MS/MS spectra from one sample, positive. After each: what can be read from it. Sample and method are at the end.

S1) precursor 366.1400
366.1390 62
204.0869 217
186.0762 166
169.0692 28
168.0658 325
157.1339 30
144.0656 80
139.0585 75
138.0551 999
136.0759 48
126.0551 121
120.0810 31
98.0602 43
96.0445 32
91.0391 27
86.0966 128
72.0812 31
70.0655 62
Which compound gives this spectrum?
Gal.beta.1-4GlcNAc, CC(=O)NC1C(O)OC(CO)C(OC2OC(CO)C(O)C(O)C2O)C1O or a close isomer (C14H25NO11, [M+H-H2O]+). Likely class: Organooxygen compounds. Estimated probability 0.93. Retention time: 1.7 min.
Chance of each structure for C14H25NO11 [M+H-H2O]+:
- Gal.beta.1-4GlcNAc, CC(=O)NC1C(O)OC(CO)C(OC2OC(CO)C(O)C(O)C2O)C1O, p=32%
- Glycan Lacto-N-biose, CC(=O)NC1C(O)OC(CO)C(O)C1OC1OC(CO)C(O)C(O)C1O, p=6%
- other, p=62%
Fragment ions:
- 70.0655: C4H8N+
- 86.0966: C5H12N+
- 98.0602: C5H8NO+
- 126.0551: C6H8NO2+
- 136.0759: C8H10NO+
- 138.0551: C7H8NO2+
- 144.0656: C6H10NO3+
- 168.0658: C8H10NO3+
- 186.0762: C8H12NO4+
- 204.0869: C8H14NO5+
- 366.1390: precursor

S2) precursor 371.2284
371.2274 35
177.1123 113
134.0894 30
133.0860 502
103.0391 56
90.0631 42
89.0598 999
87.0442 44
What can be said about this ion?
Best structure, with high confidence: Octaethylene glycol, OCCOCCOCCOCCOCCOCCOCCOCCO (C16H34O9, [M+H]+). Likely class: Organooxygen compounds. Estimated probability 0.92. Retention time: 1.8 min.
Chance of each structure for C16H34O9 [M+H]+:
- Octaethylene glycol, OCCOCCOCCOCCOCCOCCOCCOCCO, p=92%
- other, p=8%
Fragment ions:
- 87.0442: C4H7O2+
- 89.0598: C4H9O2+
- 103.0391: C4H7O3+
- 133.0860: C6H13O3+
- 177.1123: C8H17O4+
- 371.2274: precursor

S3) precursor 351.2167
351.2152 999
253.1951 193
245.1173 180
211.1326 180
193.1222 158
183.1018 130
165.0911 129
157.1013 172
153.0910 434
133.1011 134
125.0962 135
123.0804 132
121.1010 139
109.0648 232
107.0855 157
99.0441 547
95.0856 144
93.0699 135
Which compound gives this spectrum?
The ion is C20H31O5+. Estimated probability 1.00. Retention time: 2.6 min.
Fragment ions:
- 93.0699: C7H9+
- 95.0856: C7H11+
- 99.0441: C5H7O2+
- 107.0855: C8H11+
- 109.0648: C7H9O+
- 121.1010: C9H13+
- 123.0804: C8H11O+
- 125.0962: C8H13O+
- 133.1011: C10H13+
- 153.0910: C9H13O2+
- 157.1013: C12H13+
- 165.0911: C10H13O2+
- 183.1018: C10H15O3+
- 193.1222: C12H17O2+
- 211.1326: C12H19O3+
- 253.1951: C19H25+
- 351.2152: precursor

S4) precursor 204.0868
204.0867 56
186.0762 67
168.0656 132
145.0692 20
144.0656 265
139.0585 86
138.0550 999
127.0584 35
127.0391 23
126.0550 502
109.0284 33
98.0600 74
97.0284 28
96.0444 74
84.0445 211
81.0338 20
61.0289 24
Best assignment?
The ion is C8H14NO5+. Likely class: Organooxygen compounds. Estimated probability 1.00. Retention time: 2.7 min.
Fragment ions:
- 84.0445: C4H6NO+
- 96.0444: C5H6NO+
- 98.0600: C5H8NO+
- 126.0550: C6H8NO2+
- 138.0550: C7H8NO2+
- 144.0656: C6H10NO3+
- 168.0656: C8H10NO3+
- 186.0762: C8H12NO4+
- 204.0867: precursor

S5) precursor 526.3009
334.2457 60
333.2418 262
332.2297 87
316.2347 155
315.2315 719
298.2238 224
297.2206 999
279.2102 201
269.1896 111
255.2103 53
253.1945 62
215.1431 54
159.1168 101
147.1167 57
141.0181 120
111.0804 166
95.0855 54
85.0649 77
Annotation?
C27H44NO9+; most likely C27H40O9 as [M+NH4]+. No structure assigned. Likely class: Steroids and steroid derivatives. Estimated probability 0.98. Retention time: 2.8 min.
Fragment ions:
- 85.0649: C5H9O+
- 95.0855: C7H11+
- 111.0804: C7H11O+
- 141.0181: C6H5O4+
- 147.1167: C11H15+
- 159.1168: C12H15+
- 215.1431: C15H19O+
- 253.1945: C19H25+
- 255.2103: C19H27+
- 269.1896: C19H25O+
- 279.2102: C21H27+
- 297.2206: C21H29O+
- 315.2315: C21H31O2+
- 333.2418: C21H33O3+

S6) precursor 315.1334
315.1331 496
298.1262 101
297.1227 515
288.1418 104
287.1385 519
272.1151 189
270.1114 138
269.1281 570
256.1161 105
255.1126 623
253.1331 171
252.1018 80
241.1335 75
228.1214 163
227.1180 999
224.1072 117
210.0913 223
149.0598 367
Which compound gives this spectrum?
C17H19N2O4+; most likely C17H18N2O4 as [M+H]+. No structure assigned. Likely class: Tetrapyrroles and derivatives. Estimated probability 0.95. Retention time: 2.8 min.
Chance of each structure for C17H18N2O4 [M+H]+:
- C=CC1=C(C)C(=O)NC1=Cc1[nH]c(C=O)c(CCC(=O)O)c1C, p=18%
- C=CC1=C(C)C(=Cc2[nH]c(C=O)c(CCC(=O)O)c2C)NC1=O, p=9%
- other, p=73%
Fragment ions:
- 149.0598: C9H9O2+
- 210.0913: C14H12NO+
- 224.1072: C15H14NO+
- 227.1180: C14H15N2O+
- 241.1335: C15H17N2O+
- 252.1018: C16H14NO2+
- 253.1331: C16H17N2O+
- 255.1126: C15H15N2O2+
- 269.1281: C16H17N2O2+
- 270.1114: C16H16NO3+
- 272.1151: C15H16N2O3+•
- 287.1385: C16H19N2O3+
- 297.1227: C17H17N2O3+
- 315.1331: precursor

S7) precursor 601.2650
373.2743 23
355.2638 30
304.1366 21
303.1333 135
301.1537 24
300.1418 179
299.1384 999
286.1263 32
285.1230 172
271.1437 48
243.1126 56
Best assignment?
The ion is C33H37N4O7+. Likely class: Tetrapyrroles and derivatives. Estimated probability 0.95. Retention time: 2.9 min.
Fragment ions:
- 243.1126: C14H15N2O2+
- 271.1437: C16H19N2O2+
- 285.1230: C16H17N2O3+
- 299.1384: C17H19N2O3+
- 303.1333: C16H19N2O4+

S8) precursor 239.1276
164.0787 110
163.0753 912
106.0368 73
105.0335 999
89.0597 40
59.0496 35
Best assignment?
C13H19O4+; most likely C13H18O4 as [M+H]+. No structure assigned. Likely class: Benzene and substituted derivatives. Estimated probability 0.96. Retention time: 2.9 min.
Fragment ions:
- 105.0335: C7H5O+
- 163.0753: C10H11O2+

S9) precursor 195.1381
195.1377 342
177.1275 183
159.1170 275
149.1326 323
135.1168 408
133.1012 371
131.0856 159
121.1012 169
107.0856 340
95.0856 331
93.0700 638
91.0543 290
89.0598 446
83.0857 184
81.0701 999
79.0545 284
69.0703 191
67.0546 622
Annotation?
The ion is C12H19O2+. Estimated probability 1.00. Retention time: 3.0 min.
Fragment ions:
- 67.0546: C5H7+
- 69.0703: C5H9+
- 79.0545: C6H7+
- 81.0701: C6H9+
- 83.0857: C6H11+
- 91.0543: C7H7+
- 93.0700: C7H9+
- 95.0856: C7H11+
- 107.0856: C8H11+
- 121.1012: C9H13+
- 131.0856: C10H11+
- 133.1012: C10H13+
- 135.1168: C10H15+
- 149.1326: C11H17+
- 159.1170: C12H15+
- 177.1275: C12H17O+
- 195.1377: precursor

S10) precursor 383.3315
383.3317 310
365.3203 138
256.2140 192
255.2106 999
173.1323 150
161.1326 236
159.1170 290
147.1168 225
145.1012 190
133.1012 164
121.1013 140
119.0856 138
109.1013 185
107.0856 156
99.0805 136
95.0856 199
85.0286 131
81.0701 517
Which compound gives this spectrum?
The ion is C27H43O+. Likely class: Steroids and steroid derivatives. Estimated probability 1.00. Retention time: 3.0 min.
Fragment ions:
- 81.0701: C6H9+
- 95.0856: C7H11+
- 99.0805: C6H11O+
- 107.0856: C8H11+
- 109.1013: C8H13+
- 119.0856: C9H11+
- 121.1013: C9H13+
- 133.1012: C10H13+
- 145.1012: C11H13+
- 147.1168: C11H15+
- 159.1170: C12H15+
- 161.1326: C12H17+
- 173.1323: C13H17+
- 255.2106: C19H27+
- 365.3203: C27H41+
- 383.3317: precursor

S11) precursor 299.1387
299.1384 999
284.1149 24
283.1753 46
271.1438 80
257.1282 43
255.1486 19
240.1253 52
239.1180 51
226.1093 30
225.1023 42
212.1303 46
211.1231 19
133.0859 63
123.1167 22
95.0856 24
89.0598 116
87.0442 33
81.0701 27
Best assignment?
The ion is C17H19N2O3+. Possibly formed in the source. Estimated probability 0.99. Retention time: 3.0 min.
Fragment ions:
- 81.0701: C6H9+
- 87.0442: C4H7O2+
- 95.0856: C7H11+
- 123.1167: C9H15+
- 211.1231: C14H15N2+
- 212.1303: C14H16N2+•
- 225.1023: C14H13N2O+
- 226.1093: C14H14N2O+•
- 239.1180: C15H15N2O+
- 240.1253: C15H16N2O+•
- 255.1486: C16H19N2O+
- 257.1282: C15H17N2O2+
- 271.1438: C16H19N2O2+
- 284.1149: C16H16N2O3+•
- 299.1384: precursor

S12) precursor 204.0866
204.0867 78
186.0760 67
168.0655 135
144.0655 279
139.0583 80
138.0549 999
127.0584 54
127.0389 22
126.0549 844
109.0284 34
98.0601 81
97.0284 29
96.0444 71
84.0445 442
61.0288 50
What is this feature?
The ion is C8H14NO5+. Likely class: Organooxygen compounds. Possibly formed in the source. Estimated probability 1.00. Retention time: 3.1 min.
Fragment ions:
- 61.0288: C2H5O2+
- 84.0445: C4H6NO+
- 96.0444: C5H6NO+
- 98.0601: C5H8NO+
- 126.0549: C6H8NO2+
- 138.0549: C7H8NO2+
- 144.0655: C6H10NO3+
- 168.0655: C8H10NO3+
- 186.0760: C8H12NO4+
- 204.0867: precursor

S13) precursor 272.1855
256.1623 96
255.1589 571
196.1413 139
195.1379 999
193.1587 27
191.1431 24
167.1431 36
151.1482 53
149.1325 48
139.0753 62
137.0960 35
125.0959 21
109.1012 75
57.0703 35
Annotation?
The ion is C14H26NO4+. Estimated probability 1.00. Retention time: 3.3 min.
Fragment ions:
- 109.1012: C8H13+
- 139.0753: C8H11O2+
- 149.1325: C11H17+
- 151.1482: C11H19+
- 195.1379: C12H19O2+
- 255.1589: C14H23O4+

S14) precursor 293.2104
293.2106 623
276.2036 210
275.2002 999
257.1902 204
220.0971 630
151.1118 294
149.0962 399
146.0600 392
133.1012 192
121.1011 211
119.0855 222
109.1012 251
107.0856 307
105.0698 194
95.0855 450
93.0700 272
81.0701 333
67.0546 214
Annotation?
The ion is C18H29O3+. Likely class: Fatty Acyls. Estimated probability 1.00. Retention time: 3.3 min.
Fragment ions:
- 67.0546: C5H7+
- 81.0701: C6H9+
- 93.0700: C7H9+
- 95.0855: C7H11+
- 105.0698: C8H9+
- 107.0856: C8H11+
- 109.1012: C8H13+
- 119.0855: C9H11+
- 121.1011: C9H13+
- 133.1012: C10H13+
- 149.0962: C10H13O+
- 151.1118: C10H15O+
- 257.1902: C18H25O+
- 275.2002: C18H27O2+
- 293.2106: precursor

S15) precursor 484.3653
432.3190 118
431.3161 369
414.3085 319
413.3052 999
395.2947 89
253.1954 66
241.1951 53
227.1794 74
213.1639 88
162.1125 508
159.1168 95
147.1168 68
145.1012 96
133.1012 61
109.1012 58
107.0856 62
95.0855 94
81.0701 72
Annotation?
The ion is C27H50NO6+. Likely class: Steroids and steroid derivatives. Estimated probability 0.99. Retention time: 3.3 min.
Fragment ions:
- 81.0701: C6H9+
- 95.0855: C7H11+
- 107.0856: C8H11+
- 109.1012: C8H13+
- 133.1012: C10H13+
- 145.1012: C11H13+
- 147.1168: C11H15+
- 159.1168: C12H15+
- 162.1125: C7H16NO3+
- 213.1639: C16H21+
- 227.1794: C17H23+
- 241.1951: C18H25+
- 253.1954: C19H25+
- 395.2947: C27H39O2+
- 413.3052: C27H41O3+
- 431.3161: C27H43O4+

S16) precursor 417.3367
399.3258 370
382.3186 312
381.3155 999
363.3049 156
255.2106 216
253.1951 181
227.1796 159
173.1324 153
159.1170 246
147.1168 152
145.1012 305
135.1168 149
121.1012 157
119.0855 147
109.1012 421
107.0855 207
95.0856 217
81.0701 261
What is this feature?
The ion is C27H45O3+. Likely class: Steroids and steroid derivatives. Estimated probability 1.00. Retention time: 3.4 min.
Fragment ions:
- 81.0701: C6H9+
- 95.0856: C7H11+
- 107.0855: C8H11+
- 109.1012: C8H13+
- 119.0855: C9H11+
- 121.1012: C9H13+
- 135.1168: C10H15+
- 145.1012: C11H13+
- 147.1168: C11H15+
- 159.1170: C12H15+
- 173.1324: C13H17+
- 227.1796: C17H23+
- 255.2106: C19H27+
- 363.3049: C27H39+
- 381.3155: C27H41O+
- 399.3258: C27H43O2+

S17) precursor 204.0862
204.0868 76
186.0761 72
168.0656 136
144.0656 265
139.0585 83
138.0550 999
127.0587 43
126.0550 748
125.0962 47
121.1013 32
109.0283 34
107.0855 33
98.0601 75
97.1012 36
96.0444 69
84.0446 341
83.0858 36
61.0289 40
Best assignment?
The ion is C8H14NO5+. Likely class: Organooxygen compounds. Estimated probability 1.00. Retention time: 3.4 min.
Fragment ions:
- 84.0446: C4H6NO+
- 96.0444: C5H6NO+
- 98.0601: C5H8NO+
- 126.0550: C6H8NO2+
- 138.0550: C7H8NO2+
- 144.0656: C6H10NO3+
- 168.0656: C8H10NO3+
- 186.0761: C8H12NO4+
- 204.0868: precursor

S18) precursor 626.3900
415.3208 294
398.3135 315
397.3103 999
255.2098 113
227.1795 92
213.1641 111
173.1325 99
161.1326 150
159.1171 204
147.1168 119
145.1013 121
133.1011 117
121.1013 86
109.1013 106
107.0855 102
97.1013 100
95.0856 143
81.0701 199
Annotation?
C33H56NO10+; most likely C33H52O10 as [M+NH4]+. No structure assigned. Likely class: Steroids and steroid derivatives. Estimated probability 0.94. Retention time: 3.4 min.
Fragment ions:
- 81.0701: C6H9+
- 95.0856: C7H11+
- 97.1013: C7H13+
- 107.0855: C8H11+
- 109.1013: C8H13+
- 121.1013: C9H13+
- 133.1011: C10H13+
- 145.1013: C11H13+
- 147.1168: C11H15+
- 159.1171: C12H15+
- 161.1326: C12H17+
- 173.1325: C13H17+
- 213.1641: C16H21+
- 227.1795: C17H23+
- 255.2098: C19H27+
- 397.3103: C27H41O2+
- 415.3208: C27H43O3+

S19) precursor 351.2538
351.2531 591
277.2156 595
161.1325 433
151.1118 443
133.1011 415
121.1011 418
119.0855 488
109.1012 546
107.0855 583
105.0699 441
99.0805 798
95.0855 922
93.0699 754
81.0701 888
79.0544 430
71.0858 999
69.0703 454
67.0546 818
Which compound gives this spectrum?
The ion is C21H35O4+. Estimated probability 1.00. Retention time: 3.4 min.
Fragment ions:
- 67.0546: C5H7+
- 69.0703: C5H9+
- 71.0858: C5H11+
- 79.0544: C6H7+
- 81.0701: C6H9+
- 93.0699: C7H9+
- 95.0855: C7H11+
- 99.0805: C6H11O+
- 105.0699: C8H9+
- 107.0855: C8H11+
- 109.1012: C8H13+
- 119.0855: C9H11+
- 121.1011: C9H13+
- 133.1011: C10H13+
- 151.1118: C10H15O+
- 161.1325: C12H17+
- 277.2156: C18H29O2+
- 351.2531: precursor

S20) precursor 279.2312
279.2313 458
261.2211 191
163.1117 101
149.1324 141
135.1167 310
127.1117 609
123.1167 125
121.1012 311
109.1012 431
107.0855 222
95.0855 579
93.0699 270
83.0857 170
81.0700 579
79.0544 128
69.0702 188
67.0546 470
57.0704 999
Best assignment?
The ion is C18H31O2+. Likely class: Fatty Acyls. Estimated probability 1.00. Retention time: 3.5 min.
Fragment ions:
- 57.0704: C4H9+
- 67.0546: C5H7+
- 69.0702: C5H9+
- 79.0544: C6H7+
- 81.0700: C6H9+
- 83.0857: C6H11+
- 93.0699: C7H9+
- 95.0855: C7H11+
- 107.0855: C8H11+
- 109.1012: C8H13+
- 121.1012: C9H13+
- 123.1167: C9H15+
- 127.1117: C8H15O+
- 135.1167: C10H15+
- 149.1324: C11H17+
- 163.1117: C11H15O+
- 261.2211: C18H29O+
- 279.2313: precursor

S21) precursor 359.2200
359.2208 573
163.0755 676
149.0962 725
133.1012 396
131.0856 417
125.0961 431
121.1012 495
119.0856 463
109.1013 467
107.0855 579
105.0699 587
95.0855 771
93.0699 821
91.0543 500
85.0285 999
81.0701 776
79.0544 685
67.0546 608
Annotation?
Tentative composition C22H31O4+. Estimated probability 0.84. Retention time: 3.5 min.
Fragment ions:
- 67.0546: C5H7+
- 79.0544: C6H7+
- 81.0701: C6H9+
- 85.0285: C4H5O2+
- 91.0543: C7H7+
- 93.0699: C7H9+
- 95.0855: C7H11+
- 105.0699: C8H9+
- 107.0855: C8H11+
- 109.1013: C8H13+
- 119.0856: C9H11+
- 121.1012: C9H13+
- 125.0961: C8H13O+
- 131.0856: C10H11+
- 133.1012: C10H13+
- 149.0962: C10H13O+
- 163.0755: C10H11O2+
- 359.2208: precursor

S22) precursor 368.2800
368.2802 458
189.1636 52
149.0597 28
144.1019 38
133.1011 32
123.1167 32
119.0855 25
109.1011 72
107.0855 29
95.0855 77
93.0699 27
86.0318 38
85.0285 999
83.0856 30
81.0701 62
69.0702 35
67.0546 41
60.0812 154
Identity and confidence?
Fragments are those of a acylcarnitine. Mass fits CAR 14:2, C21H37NO4, as [M+H]+. Retention time: 3.5 min.
Fragment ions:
- 60.0812: C3H10N+
- 67.0546: C5H7+
- 81.0701: C6H9+
- 85.0285: C4H5O2+
- 95.0855: C7H11+
- 109.1011: C8H13+
- 189.1636: C14H21+
- 368.2802: precursor

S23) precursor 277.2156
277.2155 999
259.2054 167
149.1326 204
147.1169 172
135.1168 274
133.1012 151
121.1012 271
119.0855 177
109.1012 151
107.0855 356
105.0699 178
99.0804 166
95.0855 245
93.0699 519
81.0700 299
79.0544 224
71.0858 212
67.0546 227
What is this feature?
The ion is C18H29O2+. Possibly formed in the source. Estimated probability 1.00. Retention time: 3.7 min.
Fragment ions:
- 67.0546: C5H7+
- 71.0858: C5H11+
- 79.0544: C6H7+
- 81.0700: C6H9+
- 93.0699: C7H9+
- 95.0855: C7H11+
- 99.0804: C6H11O+
- 105.0699: C8H9+
- 107.0855: C8H11+
- 109.1012: C8H13+
- 119.0855: C9H11+
- 121.1012: C9H13+
- 133.1012: C10H13+
- 135.1168: C10H15+
- 147.1169: C11H15+
- 149.1326: C11H17+
- 259.2054: C18H27O+
- 277.2155: precursor

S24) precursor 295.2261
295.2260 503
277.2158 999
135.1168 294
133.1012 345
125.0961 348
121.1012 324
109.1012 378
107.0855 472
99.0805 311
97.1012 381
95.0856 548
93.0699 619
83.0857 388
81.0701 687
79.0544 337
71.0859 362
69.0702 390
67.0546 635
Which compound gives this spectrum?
The ion is C18H31O3+. Estimated probability 1.00. Retention time: 3.8 min.
Fragment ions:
- 67.0546: C5H7+
- 69.0702: C5H9+
- 71.0859: C5H11+
- 79.0544: C6H7+
- 81.0701: C6H9+
- 83.0857: C6H11+
- 93.0699: C7H9+
- 95.0856: C7H11+
- 97.1012: C7H13+
- 99.0805: C6H11O+
- 107.0855: C8H11+
- 109.1012: C8H13+
- 121.1012: C9H13+
- 125.0961: C8H13O+
- 133.1012: C10H13+
- 135.1168: C10H15+
- 277.2158: C18H29O2+
- 295.2260: precursor

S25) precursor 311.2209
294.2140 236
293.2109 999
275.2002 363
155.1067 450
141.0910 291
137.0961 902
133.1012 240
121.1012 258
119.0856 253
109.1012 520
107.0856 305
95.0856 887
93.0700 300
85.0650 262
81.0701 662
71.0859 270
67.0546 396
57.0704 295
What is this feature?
The ion is C18H31O4+. Estimated probability 1.00. Retention time: 3.8 min.
Fragment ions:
- 57.0704: C4H9+
- 67.0546: C5H7+
- 71.0859: C5H11+
- 81.0701: C6H9+
- 85.0650: C5H9O+
- 93.0700: C7H9+
- 95.0856: C7H11+
- 107.0856: C8H11+
- 109.1012: C8H13+
- 119.0856: C9H11+
- 121.1012: C9H13+
- 133.1012: C10H13+
- 137.0961: C9H13O+
- 141.0910: C8H13O2+
- 155.1067: C9H15O2+
- 275.2002: C18H27O2+
- 293.2109: C18H29O3+

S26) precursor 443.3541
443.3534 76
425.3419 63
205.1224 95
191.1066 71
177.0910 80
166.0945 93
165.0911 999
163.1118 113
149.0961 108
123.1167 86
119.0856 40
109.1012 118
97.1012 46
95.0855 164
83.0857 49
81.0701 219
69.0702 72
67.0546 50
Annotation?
The ion is C29H47O3+. Likely class: Prenol lipids. Estimated probability 1.00. Retention time: 3.8 min.
Chance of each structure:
- 13'-carboxy-alpha-tocopherol, Cc1c(C)c2c(c(C)c1O)CCC(C)(CCCC(C)CCCC(C)CCCC(C)C(=O)O)O2 as [M+H-H2O]+, p=9%
- CC(C=O)=CCCC(C)CCCC(C)CCCC1(C)CCc2c(C)c(O)c(C)c(C)c2O1 as [M+H]+ (in silico), p=3%
- other, p=88%
Fragment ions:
- 67.0546: C5H7+
- 69.0702: C5H9+
- 81.0701: C6H9+
- 83.0857: C6H11+
- 95.0855: C7H11+
- 97.1012: C7H13+
- 109.1012: C8H13+
- 119.0856: C9H11+
- 123.1167: C9H15+
- 149.0961: C10H13O+
- 163.1118: C11H15O+
- 165.0911: C10H13O2+
- 177.0910: C11H13O2+
- 191.1066: C12H15O2+
- 205.1224: C13H17O2+
- 425.3419: C29H45O2+
- 443.3534: precursor

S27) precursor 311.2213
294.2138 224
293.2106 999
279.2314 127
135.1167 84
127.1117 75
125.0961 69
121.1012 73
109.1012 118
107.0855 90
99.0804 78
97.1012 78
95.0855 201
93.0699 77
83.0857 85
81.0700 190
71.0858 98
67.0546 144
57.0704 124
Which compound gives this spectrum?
The ion is C18H31O4+. Estimated probability 1.00. Retention time: 4.0 min.
Fragment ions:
- 57.0704: C4H9+
- 67.0546: C5H7+
- 71.0858: C5H11+
- 81.0700: C6H9+
- 83.0857: C6H11+
- 93.0699: C7H9+
- 95.0855: C7H11+
- 97.1012: C7H13+
- 99.0804: C6H11O+
- 107.0855: C8H11+
- 109.1012: C8H13+
- 121.1012: C9H13+
- 125.0961: C8H13O+
- 127.1117: C8H15O+
- 135.1167: C10H15+
- 293.2106: C18H29O3+

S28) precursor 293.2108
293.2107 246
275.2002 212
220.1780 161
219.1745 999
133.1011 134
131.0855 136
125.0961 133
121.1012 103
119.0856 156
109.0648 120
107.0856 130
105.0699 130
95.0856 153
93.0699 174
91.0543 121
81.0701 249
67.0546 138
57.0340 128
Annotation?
The ion is C18H29O3+. Estimated probability 1.00. Retention time: 4.1 min.
Fragment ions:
- 57.0340: C3H5O+
- 67.0546: C5H7+
- 81.0701: C6H9+
- 91.0543: C7H7+
- 93.0699: C7H9+
- 95.0856: C7H11+
- 105.0699: C8H9+
- 107.0856: C8H11+
- 109.0648: C7H9O+
- 119.0856: C9H11+
- 121.1012: C9H13+
- 125.0961: C8H13O+
- 131.0855: C10H11+
- 133.1011: C10H13+
- 219.1745: C15H23O+
- 275.2002: C18H27O2+
- 293.2107: precursor

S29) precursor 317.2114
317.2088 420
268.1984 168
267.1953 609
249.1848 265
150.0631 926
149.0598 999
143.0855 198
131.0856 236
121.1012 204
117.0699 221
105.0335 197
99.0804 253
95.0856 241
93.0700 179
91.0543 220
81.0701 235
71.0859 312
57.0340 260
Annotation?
The ion is C20H29O3+. Estimated probability 0.99. Retention time: 4.1 min.
Fragment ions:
- 57.0340: C3H5O+
- 71.0859: C5H11+
- 81.0701: C6H9+
- 91.0543: C7H7+
- 93.0700: C7H9+
- 95.0856: C7H11+
- 99.0804: C6H11O+
- 105.0335: C7H5O+
- 117.0699: C9H9+
- 121.1012: C9H13+
- 131.0856: C10H11+
- 143.0855: C11H11+
- 149.0598: C9H9O2+
- 249.1848: C16H25O2+
- 267.1953: C16H27O3+
- 317.2088: precursor

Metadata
Source: Homo sapiens
MS platform: Q Exactive
Study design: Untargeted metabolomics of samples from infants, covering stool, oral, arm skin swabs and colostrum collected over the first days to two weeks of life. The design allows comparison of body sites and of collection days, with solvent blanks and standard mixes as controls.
Time: day 8
Extract: ethanol-water (9:1)
Material: feces
Method: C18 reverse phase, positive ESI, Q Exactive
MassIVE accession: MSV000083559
